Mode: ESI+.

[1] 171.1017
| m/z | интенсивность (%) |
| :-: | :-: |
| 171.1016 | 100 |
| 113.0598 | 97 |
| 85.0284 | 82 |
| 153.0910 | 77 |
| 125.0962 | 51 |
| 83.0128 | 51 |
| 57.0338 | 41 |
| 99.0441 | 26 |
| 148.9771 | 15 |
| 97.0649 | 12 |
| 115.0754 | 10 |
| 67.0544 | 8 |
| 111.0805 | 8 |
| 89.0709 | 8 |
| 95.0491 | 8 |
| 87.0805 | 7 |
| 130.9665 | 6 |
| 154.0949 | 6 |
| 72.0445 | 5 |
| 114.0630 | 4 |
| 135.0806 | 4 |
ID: The ion is C9H15O3+. Elutes at 1.1 min.
Fragment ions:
- 171.1016: C9H15O3+ precursor
- 153.0910: C9H13O2+
- 135.0806: C9H11O+
- 125.0962: C8H13O+
- 115.0754: C6H11O2+
- 113.0598: C6H9O2+
- 111.0805: C7H11O+
- 99.0441: C5H7O2+
- 97.0649: C6H9O+
- 95.0491: C6H7O+
- 87.0805: C5H11O+
- 85.0284: C4H5O2+
- 83.0128: C4H3O2+
- 67.0544: C5H7+
- 57.0338: C3H5O+

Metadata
Study organism: Alternaria
Mass spectrometer: Q Exactive
Sample: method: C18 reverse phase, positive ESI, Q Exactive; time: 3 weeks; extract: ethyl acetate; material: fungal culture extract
Title: Chemical and Genetic Fungal Diversity
